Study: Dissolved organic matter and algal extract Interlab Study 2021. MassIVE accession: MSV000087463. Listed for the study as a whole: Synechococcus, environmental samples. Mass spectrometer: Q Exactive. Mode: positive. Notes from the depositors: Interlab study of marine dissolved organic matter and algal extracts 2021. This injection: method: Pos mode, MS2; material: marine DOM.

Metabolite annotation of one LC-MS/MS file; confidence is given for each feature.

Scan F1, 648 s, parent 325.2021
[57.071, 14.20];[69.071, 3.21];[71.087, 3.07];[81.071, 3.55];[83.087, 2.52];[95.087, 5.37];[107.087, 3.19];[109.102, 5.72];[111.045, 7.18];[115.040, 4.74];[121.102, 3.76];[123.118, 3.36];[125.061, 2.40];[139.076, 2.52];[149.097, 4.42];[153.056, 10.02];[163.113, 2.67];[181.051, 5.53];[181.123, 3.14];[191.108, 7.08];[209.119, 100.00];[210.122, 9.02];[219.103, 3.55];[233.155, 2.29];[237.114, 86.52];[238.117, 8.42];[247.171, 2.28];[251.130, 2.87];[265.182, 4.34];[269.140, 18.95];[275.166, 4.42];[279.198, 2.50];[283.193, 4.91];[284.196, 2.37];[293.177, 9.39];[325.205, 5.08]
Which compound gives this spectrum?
Ion formula probably C18H29O5+.
Peak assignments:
- 325.205: precursor
- 293.177: C17H25O4+
- 283.193: C16H27O4+
- 275.166: C17H23O3+
- 269.140: C14H21O5+
- 265.182: C16H25O3+
- 237.114: C13H17O4+
- 209.119: C12H17O3+
- 191.108: C12H15O2+
- 181.051: C9H9O4+
- 153.056: C8H9O3+
- 149.097: C10H13O+
- 115.040: C5H7O3+
- 111.045: C6H7O2+
- 109.102: C8H13+
- 95.087: C7H11+
- 57.071: C4H9+

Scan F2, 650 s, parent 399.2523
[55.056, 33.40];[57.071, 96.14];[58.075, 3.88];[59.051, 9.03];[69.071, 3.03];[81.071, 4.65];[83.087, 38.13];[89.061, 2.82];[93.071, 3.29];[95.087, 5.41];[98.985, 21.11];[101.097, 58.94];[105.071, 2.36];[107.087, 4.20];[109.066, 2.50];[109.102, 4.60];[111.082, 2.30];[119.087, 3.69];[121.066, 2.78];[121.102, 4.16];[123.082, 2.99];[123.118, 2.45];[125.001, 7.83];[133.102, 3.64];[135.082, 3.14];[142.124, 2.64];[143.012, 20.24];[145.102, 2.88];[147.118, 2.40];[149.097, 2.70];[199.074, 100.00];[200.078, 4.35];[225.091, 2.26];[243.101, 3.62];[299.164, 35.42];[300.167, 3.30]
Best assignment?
Putatively Tri(butoxyethyl)phosphate (C18H39O7P, [M+H]+): P(=O)(OCCOCCCC)(OCCOCCCC)OCCOCCCC. Belongs to Organic acids and derivatives > Organic phosphoric acids and derivatives.
Peak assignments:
- 299.164: C12H28O6P+
- 243.101: C8H20O6P+
- 225.091: C8H18O5P+
- 199.074: C6H16O5P+
- 143.012: C2H8O5P+
- 125.001: C2H6O4P+
- 101.097: C6H13O+
- 98.985: H4O4P+
- 89.061: C4H9O2+
- 83.087: C6H11+
- 59.051: C3H7O+
- 57.071: C4H9+
- 55.056: C4H7+

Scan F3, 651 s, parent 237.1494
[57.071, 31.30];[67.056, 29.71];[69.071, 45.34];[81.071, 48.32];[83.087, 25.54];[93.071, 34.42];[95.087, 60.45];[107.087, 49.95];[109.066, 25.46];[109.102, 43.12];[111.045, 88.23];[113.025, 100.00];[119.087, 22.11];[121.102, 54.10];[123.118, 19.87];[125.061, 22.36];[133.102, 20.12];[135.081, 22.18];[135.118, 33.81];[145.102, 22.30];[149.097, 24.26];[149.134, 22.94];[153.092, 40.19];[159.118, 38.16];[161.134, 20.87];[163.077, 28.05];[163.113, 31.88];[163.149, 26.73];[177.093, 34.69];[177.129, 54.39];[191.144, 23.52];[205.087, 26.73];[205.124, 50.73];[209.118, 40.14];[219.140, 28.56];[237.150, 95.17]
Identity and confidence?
Composition C14H21O3+; not identified further.
Peak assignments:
- 237.150: precursor
- 219.140: C14H19O2+
- 209.118: C12H17O3+
- 205.124: C13H17O2+
- 191.144: C13H19O+
- 177.129: C12H17O+
- 177.093: C11H13O2+
- 163.149: C12H19+
- 163.113: C11H15O+
- 163.077: C10H11O2+
- 161.134: C12H17+
- 159.118: C12H15+
- 153.092: C9H13O2+
- 149.134: C11H17+
- 149.097: C10H13O+
- 135.118: C10H15+
- 125.061: C7H9O2+
- 123.118: C9H15+
- 119.087: C9H11+
- 113.025: C5H5O3+
- 111.045: C6H7O2+
- 109.102: C8H13+
- 109.066: C7H9O+
- 107.087: C8H11+
- 95.087: C7H11+
- 93.071: C7H9+
- 83.087: C6H11+
- 81.071: C6H9+
- 69.071: C5H9+
- 67.056: C5H7+
- 57.071: C4H9+

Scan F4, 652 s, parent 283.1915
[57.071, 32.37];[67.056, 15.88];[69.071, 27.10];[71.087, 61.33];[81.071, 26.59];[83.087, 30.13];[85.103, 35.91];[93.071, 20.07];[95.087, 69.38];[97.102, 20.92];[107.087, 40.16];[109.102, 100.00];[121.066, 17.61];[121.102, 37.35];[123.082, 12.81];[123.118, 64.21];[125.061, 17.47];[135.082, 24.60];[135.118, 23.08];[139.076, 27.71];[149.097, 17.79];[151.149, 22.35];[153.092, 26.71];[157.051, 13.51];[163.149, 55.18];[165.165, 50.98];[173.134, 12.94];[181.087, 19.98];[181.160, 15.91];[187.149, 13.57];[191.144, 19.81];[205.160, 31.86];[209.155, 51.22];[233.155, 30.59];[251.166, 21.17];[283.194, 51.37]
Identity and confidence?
Composition C16H27O4+; not identified further.
Peak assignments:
- 283.194: precursor
- 251.166: C15H23O3+
- 233.155: C15H21O2+
- 209.155: C13H21O2+
- 205.160: C14H21O+
- 191.144: C13H19O+
- 187.149: C14H19+
- 181.160: C12H21O+
- 181.087: C10H13O3+
- 173.134: C13H17+
- 165.165: C12H21+
- 163.149: C12H19+
- 157.051: C7H9O4+
- 153.092: C9H13O2+
- 151.149: C11H19+
- 149.097: C10H13O+
- 139.076: C8H11O2+
- 135.118: C10H15+
- 125.061: C7H9O2+
- 123.118: C9H15+
- 121.066: C8H9O+
- 109.102: C8H13+
- 107.087: C8H11+
- 97.102: C7H13+
- 95.087: C7H11+
- 93.071: C7H9+
- 85.103: C6H13+
- 83.087: C6H11+
- 81.071: C6H9+
- 71.087: C5H11+
- 69.071: C5H9+
- 67.056: C5H7+
- 57.071: C4H9+

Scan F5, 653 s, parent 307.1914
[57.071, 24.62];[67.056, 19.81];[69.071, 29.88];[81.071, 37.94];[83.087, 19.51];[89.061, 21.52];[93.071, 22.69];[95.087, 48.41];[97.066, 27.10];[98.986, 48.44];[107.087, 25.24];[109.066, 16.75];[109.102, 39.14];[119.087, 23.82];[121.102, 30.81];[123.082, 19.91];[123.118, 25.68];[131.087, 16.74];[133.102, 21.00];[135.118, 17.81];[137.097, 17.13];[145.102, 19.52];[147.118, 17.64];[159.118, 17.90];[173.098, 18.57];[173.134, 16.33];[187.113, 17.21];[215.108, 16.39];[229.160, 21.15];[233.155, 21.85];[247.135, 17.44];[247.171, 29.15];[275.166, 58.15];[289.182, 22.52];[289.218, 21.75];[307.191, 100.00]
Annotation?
Composition C18H27O4+; not identified further.
Peak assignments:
- 307.191: precursor
- 289.182: C18H25O3+
- 275.166: C17H23O3+
- 247.171: C16H23O2+
- 247.135: C15H19O3+
- 233.155: C15H21O2+
- 229.160: C16H21O+
- 187.113: C13H15O+
- 173.134: C13H17+
- 173.098: C12H13O+
- 159.118: C12H15+
- 147.118: C11H15+
- 137.097: C9H13O+
- 135.118: C10H15+
- 131.087: C10H11+
- 123.118: C9H15+
- 119.087: C9H11+
- 109.102: C8H13+
- 109.066: C7H9O+
- 107.087: C8H11+
- 97.066: C6H9O+
- 95.087: C7H11+
- 93.071: C7H9+
- 83.087: C6H11+
- 81.071: C6H9+
- 69.071: C5H9+
- 67.056: C5H7+
- 57.071: C4H9+

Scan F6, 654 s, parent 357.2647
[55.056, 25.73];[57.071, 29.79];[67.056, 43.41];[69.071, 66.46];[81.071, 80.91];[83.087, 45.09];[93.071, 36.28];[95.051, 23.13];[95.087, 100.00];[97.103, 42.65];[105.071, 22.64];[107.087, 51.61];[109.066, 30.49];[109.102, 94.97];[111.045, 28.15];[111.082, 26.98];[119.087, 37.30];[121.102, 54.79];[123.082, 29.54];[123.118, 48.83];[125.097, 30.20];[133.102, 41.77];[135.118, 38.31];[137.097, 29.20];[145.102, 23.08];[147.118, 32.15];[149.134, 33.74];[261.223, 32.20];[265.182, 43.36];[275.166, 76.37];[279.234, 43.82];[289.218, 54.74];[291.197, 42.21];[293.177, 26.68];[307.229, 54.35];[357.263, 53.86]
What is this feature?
No annotation.

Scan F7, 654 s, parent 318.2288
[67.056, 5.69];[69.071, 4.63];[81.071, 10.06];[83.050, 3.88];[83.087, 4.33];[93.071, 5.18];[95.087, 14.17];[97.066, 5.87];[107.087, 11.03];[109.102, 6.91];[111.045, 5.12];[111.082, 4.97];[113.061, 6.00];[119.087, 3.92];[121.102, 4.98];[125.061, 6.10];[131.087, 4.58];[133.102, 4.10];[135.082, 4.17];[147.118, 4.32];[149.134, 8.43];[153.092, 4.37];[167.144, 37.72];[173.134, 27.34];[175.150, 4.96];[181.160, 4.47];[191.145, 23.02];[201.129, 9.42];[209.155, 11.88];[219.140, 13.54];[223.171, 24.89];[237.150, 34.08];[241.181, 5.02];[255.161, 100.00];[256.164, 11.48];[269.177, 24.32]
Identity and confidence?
Likely formula C16H28O5 ([M+NH4]+, ion C16H32NO5+).
Peak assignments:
- 269.177: C15H25O4+
- 255.161: C14H23O4+
- 241.181: C14H25O3+
- 237.150: C14H21O3+
- 223.171: C14H23O2+
- 219.140: C14H19O2+
- 209.155: C13H21O2+
- 201.129: C14H17O+
- 191.145: C13H19O+
- 181.160: C12H21O+
- 175.150: C13H19+
- 173.134: C13H17+
- 167.144: C11H19O+
- 153.092: C9H13O2+
- 149.134: C11H17+
- 147.118: C11H15+
- 131.087: C10H11+
- 125.061: C7H9O2+
- 113.061: C6H9O2+
- 111.082: C7H11O+
- 111.045: C6H7O2+
- 109.102: C8H13+
- 107.087: C8H11+
- 97.066: C6H9O+
- 95.087: C7H11+
- 93.071: C7H9+
- 83.087: C6H11+
- 81.071: C6H9+
- 69.071: C5H9+
- 67.056: C5H7+

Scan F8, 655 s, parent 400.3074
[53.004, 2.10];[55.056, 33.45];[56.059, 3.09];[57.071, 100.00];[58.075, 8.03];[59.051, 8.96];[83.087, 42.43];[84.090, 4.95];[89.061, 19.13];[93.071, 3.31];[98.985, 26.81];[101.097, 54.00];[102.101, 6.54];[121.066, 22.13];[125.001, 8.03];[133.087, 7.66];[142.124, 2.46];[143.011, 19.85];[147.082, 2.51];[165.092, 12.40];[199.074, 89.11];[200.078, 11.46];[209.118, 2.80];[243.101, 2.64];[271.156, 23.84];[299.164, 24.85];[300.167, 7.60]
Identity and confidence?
Likely formula C22H38O5 ([M+NH4]+, ion C22H42NO5+). Class: Benzene and substituted derivatives.
Peak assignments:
- 271.156: C14H23O5+
- 165.092: C10H13O2+
- 121.066: C8H9O+
- 101.097: C6H13O+
- 83.087: C6H11+
- 59.051: C3H7O+
- 57.071: C4H9+
- 55.056: C4H7+
Structure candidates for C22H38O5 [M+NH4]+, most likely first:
- Triton X-45(n=4), CC(C)(C)CC(C)(C)c1ccc(OCCOCCOCCOCCO)cc1, p=0.44
- other, p=0.56

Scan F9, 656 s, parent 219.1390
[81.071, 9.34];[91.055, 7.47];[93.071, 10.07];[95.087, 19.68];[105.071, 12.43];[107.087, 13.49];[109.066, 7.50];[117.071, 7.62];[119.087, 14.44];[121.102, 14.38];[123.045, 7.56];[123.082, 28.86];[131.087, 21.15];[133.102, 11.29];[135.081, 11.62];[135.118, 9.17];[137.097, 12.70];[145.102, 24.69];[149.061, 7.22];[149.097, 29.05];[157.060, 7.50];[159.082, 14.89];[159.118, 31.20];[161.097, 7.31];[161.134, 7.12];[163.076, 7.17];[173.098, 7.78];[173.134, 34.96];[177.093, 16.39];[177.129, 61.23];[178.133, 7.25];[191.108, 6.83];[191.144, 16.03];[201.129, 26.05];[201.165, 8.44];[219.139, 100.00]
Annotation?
Composition C14H19O2+; not identified further.
Peak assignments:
- 219.139: precursor
- 201.129: C14H17O+
- 191.144: C13H19O+
- 191.108: C12H15O2+
- 177.129: C12H17O+
- 177.093: C11H13O2+
- 173.134: C13H17+
- 173.098: C12H13O+
- 163.076: C10H11O2+
- 161.134: C12H17+
- 161.097: C11H13O+
- 159.118: C12H15+
- 159.082: C11H11O+
- 149.097: C10H13O+
- 149.061: C9H9O2+
- 137.097: C9H13O+
- 135.118: C10H15+
- 131.087: C10H11+
- 123.045: C7H7O2+
- 119.087: C9H11+
- 117.071: C9H9+
- 109.066: C7H9O+
- 107.087: C8H11+
- 105.071: C8H9+
- 95.087: C7H11+
- 93.071: C7H9+
- 91.055: C7H7+
- 81.071: C6H9+

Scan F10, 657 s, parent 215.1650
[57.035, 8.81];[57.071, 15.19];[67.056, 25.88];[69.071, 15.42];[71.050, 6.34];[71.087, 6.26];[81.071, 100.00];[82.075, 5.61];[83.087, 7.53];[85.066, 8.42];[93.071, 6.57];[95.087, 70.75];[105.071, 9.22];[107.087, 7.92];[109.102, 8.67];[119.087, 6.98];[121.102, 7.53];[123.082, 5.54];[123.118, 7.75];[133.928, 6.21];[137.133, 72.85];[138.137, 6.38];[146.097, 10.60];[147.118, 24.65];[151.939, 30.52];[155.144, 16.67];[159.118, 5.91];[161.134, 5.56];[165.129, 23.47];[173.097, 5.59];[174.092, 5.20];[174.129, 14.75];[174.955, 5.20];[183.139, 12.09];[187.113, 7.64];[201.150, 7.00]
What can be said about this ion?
Likely formula C12H22O3 ([M+H]+, ion C12H23O3+).
Peak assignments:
- 201.150: C11H21O3+
- 183.139: C11H19O2+
- 165.129: C11H17O+
- 161.134: C12H17+
- 155.144: C10H19O+
- 147.118: C11H15+
- 137.133: C10H17+
- 123.118: C9H15+
- 119.087: C9H11+
- 109.102: C8H13+
- 107.087: C8H11+
- 105.071: C8H9+
- 95.087: C7H11+
- 93.071: C7H9+
- 85.066: C5H9O+
- 83.087: C6H11+
- 81.071: C6H9+
- 71.087: C5H11+
- 71.050: C4H7O+
- 69.071: C5H9+
- 67.056: C5H7+
- 57.071: C4H9+
- 57.035: C3H5O+

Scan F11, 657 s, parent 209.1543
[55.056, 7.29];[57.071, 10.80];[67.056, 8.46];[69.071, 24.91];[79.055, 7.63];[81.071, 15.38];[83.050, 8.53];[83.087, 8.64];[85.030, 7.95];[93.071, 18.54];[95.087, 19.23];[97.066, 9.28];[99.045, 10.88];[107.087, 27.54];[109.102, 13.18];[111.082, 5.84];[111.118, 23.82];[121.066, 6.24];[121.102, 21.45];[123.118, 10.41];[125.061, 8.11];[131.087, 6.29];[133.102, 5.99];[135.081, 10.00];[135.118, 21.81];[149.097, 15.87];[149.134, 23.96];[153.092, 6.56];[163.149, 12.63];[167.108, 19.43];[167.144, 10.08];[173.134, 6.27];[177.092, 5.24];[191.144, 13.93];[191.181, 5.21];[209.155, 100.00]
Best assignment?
Composition C13H21O2+; not identified further.
Peak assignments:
- 209.155: precursor
- 191.144: C13H19O+
- 173.134: C13H17+
- 167.144: C11H19O+
- 167.108: C10H15O2+
- 163.149: C12H19+
- 153.092: C9H13O2+
- 149.134: C11H17+
- 149.097: C10H13O+
- 135.118: C10H15+
- 131.087: C10H11+
- 125.061: C7H9O2+
- 123.118: C9H15+
- 121.066: C8H9O+
- 111.118: C8H15+
- 111.082: C7H11O+
- 109.102: C8H13+
- 107.087: C8H11+
- 99.045: C5H7O2+
- 97.066: C6H9O+
- 95.087: C7H11+
- 93.071: C7H9+
- 85.030: C4H5O2+
- 83.087: C6H11+
- 83.050: C5H7O+
- 81.071: C6H9+
- 79.055: C6H7+
- 69.071: C5H9+
- 67.056: C5H7+
- 57.071: C4H9+
- 55.056: C4H7+

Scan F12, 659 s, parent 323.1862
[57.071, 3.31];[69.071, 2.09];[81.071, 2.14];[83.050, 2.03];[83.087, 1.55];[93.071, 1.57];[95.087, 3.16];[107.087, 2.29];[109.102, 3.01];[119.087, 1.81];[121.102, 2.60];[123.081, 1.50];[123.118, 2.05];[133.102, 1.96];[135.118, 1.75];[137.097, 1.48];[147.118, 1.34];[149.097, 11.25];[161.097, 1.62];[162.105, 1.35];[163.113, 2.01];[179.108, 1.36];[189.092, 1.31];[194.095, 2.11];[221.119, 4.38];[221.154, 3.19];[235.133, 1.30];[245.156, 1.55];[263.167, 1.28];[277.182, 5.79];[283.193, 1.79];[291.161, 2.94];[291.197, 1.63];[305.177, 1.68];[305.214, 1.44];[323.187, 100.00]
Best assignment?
Likely formula C18H26O5 ([M+H]+, ion C18H27O5+).
Peak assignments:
- 323.187: precursor
- 305.177: C18H25O4+
- 291.161: C17H23O4+
- 277.182: C17H25O3+
- 263.167: C16H23O3+
- 245.156: C16H21O2+
- 221.154: C14H21O2+
- 221.119: C13H17O3+
- 194.095: C11H14O3+•
- 189.092: C12H13O2+
- 179.108: C11H15O2+
- 163.113: C11H15O+
- 162.105: C11H14O+•
- 161.097: C11H13O+
- 149.097: C10H13O+
- 147.118: C11H15+
- 137.097: C9H13O+
- 135.118: C10H15+
- 123.118: C9H15+
- 119.087: C9H11+
- 109.102: C8H13+
- 107.087: C8H11+
- 95.087: C7H11+
- 93.071: C7H9+
- 83.087: C6H11+
- 83.050: C5H7O+
- 81.071: C6H9+
- 69.071: C5H9+
- 57.071: C4H9+

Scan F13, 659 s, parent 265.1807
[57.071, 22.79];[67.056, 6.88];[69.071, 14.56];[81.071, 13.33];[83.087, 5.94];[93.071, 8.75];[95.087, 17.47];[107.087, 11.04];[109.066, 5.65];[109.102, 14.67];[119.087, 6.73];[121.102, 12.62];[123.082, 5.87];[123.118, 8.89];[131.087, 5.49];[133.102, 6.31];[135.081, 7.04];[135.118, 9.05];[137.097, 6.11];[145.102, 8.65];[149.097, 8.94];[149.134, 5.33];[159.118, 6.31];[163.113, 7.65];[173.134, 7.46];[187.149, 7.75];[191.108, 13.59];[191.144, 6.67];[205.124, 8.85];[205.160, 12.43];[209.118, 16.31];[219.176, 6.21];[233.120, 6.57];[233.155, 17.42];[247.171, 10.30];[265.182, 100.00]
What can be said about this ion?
Composition C16H25O3+; not identified further.
Peak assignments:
- 265.182: precursor
- 247.171: C16H23O2+
- 233.155: C15H21O2+
- 219.176: C15H23O+
- 209.118: C12H17O3+
- 205.160: C14H21O+
- 205.124: C13H17O2+
- 191.144: C13H19O+
- 191.108: C12H15O2+
- 187.149: C14H19+
- 173.134: C13H17+
- 163.113: C11H15O+
- 159.118: C12H15+
- 149.134: C11H17+
- 149.097: C10H13O+
- 137.097: C9H13O+
- 135.118: C10H15+
- 131.087: C10H11+
- 123.118: C9H15+
- 119.087: C9H11+
- 109.102: C8H13+
- 109.066: C7H9O+
- 107.087: C8H11+
- 95.087: C7H11+
- 93.071: C7H9+
- 83.087: C6H11+
- 81.071: C6H9+
- 69.071: C5H9+
- 67.056: C5H7+
- 57.071: C4H9+

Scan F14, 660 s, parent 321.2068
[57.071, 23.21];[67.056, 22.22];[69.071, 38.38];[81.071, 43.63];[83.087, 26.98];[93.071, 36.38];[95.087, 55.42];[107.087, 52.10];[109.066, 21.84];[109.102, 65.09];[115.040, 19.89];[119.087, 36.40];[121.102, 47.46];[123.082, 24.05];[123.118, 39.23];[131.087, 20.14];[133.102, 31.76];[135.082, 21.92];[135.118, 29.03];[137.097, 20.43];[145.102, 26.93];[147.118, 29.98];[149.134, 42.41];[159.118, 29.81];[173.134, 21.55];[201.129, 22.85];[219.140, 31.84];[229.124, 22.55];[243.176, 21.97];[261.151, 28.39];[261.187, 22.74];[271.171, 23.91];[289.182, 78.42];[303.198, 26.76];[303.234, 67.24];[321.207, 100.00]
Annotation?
Composition C19H29O4+; not identified further. Possibly formed in the source.
Peak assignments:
- 321.207: precursor
- 303.198: C19H27O3+
- 289.182: C18H25O3+
- 271.171: C18H23O2+
- 261.187: C17H25O2+
- 261.151: C16H21O3+
- 243.176: C17H23O+
- 219.140: C14H19O2+
- 201.129: C14H17O+
- 173.134: C13H17+
- 159.118: C12H15+
- 149.134: C11H17+
- 147.118: C11H15+
- 137.097: C9H13O+
- 135.118: C10H15+
- 131.087: C10H11+
- 123.118: C9H15+
- 119.087: C9H11+
- 115.040: C5H7O3+
- 109.102: C8H13+
- 109.066: C7H9O+
- 107.087: C8H11+
- 95.087: C7H11+
- 93.071: C7H9+
- 83.087: C6H11+
- 81.071: C6H9+
- 69.071: C5H9+
- 67.056: C5H7+
- 57.071: C4H9+

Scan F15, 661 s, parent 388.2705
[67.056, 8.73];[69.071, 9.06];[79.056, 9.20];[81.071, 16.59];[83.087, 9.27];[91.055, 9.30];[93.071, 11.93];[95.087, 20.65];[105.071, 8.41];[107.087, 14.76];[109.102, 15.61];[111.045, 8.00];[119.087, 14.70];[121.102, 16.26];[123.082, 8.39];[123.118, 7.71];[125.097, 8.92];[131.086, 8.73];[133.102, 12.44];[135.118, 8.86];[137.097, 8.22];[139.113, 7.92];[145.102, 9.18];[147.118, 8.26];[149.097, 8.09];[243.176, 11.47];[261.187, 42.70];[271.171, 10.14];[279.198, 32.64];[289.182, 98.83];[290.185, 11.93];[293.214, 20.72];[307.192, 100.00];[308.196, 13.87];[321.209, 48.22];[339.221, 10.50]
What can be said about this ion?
Likely formula C20H34O6 ([M+NH4]+, ion C20H38NO6+).
Peak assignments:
- 339.221: C19H31O5+
- 321.209: C19H29O4+
- 307.192: C18H27O4+
- 293.214: C18H29O3+
- 289.182: C18H25O3+
- 279.198: C17H27O3+
- 271.171: C18H23O2+
- 261.187: C17H25O2+
- 243.176: C17H23O+
- 149.097: C10H13O+
- 147.118: C11H15+
- 139.113: C9H15O+
- 137.097: C9H13O+
- 135.118: C10H15+
- 131.086: C10H11+
- 125.097: C8H13O+
- 123.118: C9H15+
- 119.087: C9H11+
- 111.045: C6H7O2+
- 109.102: C8H13+
- 107.087: C8H11+
- 105.071: C8H9+
- 95.087: C7H11+
- 93.071: C7H9+
- 91.055: C7H7+
- 83.087: C6H11+
- 81.071: C6H9+
- 79.056: C6H7+
- 69.071: C5H9+
- 67.056: C5H7+

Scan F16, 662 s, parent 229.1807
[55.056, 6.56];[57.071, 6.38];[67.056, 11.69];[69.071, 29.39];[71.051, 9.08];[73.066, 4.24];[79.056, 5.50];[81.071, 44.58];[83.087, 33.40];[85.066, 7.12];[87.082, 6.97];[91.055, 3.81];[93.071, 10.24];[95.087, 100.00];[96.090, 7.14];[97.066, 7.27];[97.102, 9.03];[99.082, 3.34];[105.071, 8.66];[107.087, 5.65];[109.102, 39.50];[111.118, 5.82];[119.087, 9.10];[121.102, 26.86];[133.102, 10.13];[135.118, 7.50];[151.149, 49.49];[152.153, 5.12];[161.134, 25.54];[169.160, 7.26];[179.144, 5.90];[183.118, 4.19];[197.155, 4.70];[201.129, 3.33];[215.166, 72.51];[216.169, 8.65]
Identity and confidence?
Likely formula C13H24O3 ([M+H]+, ion C13H25O3+). Class: Fatty Acyls.
Peak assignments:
- 215.166: C12H23O3+
- 197.155: C12H21O2+
- 179.144: C12H19O+
- 169.160: C11H21O+
- 161.134: C12H17+
- 151.149: C11H19+
- 135.118: C10H15+
- 119.087: C9H11+
- 111.118: C8H15+
- 109.102: C8H13+
- 107.087: C8H11+
- 105.071: C8H9+
- 97.102: C7H13+
- 97.066: C6H9O+
- 95.087: C7H11+
- 93.071: C7H9+
- 87.082: C5H11O+
- 85.066: C5H9O+
- 83.087: C6H11+
- 81.071: C6H9+
- 79.056: C6H7+
- 73.066: C4H9O+
- 71.051: C4H7O+
- 69.071: C5H9+
- 67.056: C5H7+
- 57.071: C4H9+
- 55.056: C4H7+

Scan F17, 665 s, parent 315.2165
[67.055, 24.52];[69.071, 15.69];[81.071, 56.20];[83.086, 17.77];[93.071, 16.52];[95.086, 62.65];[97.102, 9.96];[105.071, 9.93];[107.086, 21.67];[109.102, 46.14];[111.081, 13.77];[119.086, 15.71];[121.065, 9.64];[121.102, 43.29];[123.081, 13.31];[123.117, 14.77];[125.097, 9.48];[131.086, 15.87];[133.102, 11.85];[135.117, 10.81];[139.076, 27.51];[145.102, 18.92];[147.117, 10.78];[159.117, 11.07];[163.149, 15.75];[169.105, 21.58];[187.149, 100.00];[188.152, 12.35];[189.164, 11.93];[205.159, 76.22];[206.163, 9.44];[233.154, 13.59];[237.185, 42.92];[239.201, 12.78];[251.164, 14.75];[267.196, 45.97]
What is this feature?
Likely formula C17H30O5 ([M+H]+, ion C17H31O5+).
Peak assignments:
- 205.159: C14H21O+
- 189.164: C14H21+
- 187.149: C14H19+
- 163.149: C12H19+
- 159.117: C12H15+
- 147.117: C11H15+
- 139.076: C8H11O2+
- 135.117: C10H15+
- 131.086: C10H11+
- 125.097: C8H13O+
- 123.117: C9H15+
- 121.065: C8H9O+
- 119.086: C9H11+
- 111.081: C7H11O+
- 109.102: C8H13+
- 107.086: C8H11+
- 105.071: C8H9+
- 97.102: C7H13+
- 95.086: C7H11+
- 93.071: C7H9+
- 83.086: C6H11+
- 81.071: C6H9+
- 69.071: C5H9+
- 67.055: C5H7+

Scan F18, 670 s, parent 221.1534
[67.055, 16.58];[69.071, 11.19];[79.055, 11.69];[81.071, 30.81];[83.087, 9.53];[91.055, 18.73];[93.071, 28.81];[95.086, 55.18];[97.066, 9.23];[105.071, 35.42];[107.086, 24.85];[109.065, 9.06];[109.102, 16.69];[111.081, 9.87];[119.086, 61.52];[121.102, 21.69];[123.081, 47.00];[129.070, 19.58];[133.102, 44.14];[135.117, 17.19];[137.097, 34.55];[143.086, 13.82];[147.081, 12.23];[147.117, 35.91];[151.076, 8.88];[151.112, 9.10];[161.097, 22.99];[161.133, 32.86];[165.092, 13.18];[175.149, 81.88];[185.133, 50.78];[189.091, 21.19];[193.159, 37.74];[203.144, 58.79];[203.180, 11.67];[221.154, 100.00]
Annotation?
Composition C14H21O2+; not identified further.
Peak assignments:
- 221.154: precursor
- 203.144: C14H19O+
- 193.159: C13H21O+
- 185.133: C14H17+
- 175.149: C13H19+
- 165.092: C10H13O2+
- 161.133: C12H17+
- 161.097: C11H13O+
- 151.112: C10H15O+
- 151.076: C9H11O2+
- 147.117: C11H15+
- 147.081: C10H11O+
- 143.086: C11H11+
- 137.097: C9H13O+
- 135.117: C10H15+
- 119.086: C9H11+
- 111.081: C7H11O+
- 109.102: C8H13+
- 109.065: C7H9O+
- 107.086: C8H11+
- 105.071: C8H9+
- 97.066: C6H9O+
- 95.086: C7H11+
- 93.071: C7H9+
- 91.055: C7H7+
- 83.087: C6H11+
- 81.071: C6H9+
- 79.055: C6H7+
- 69.071: C5H9+
- 67.055: C5H7+
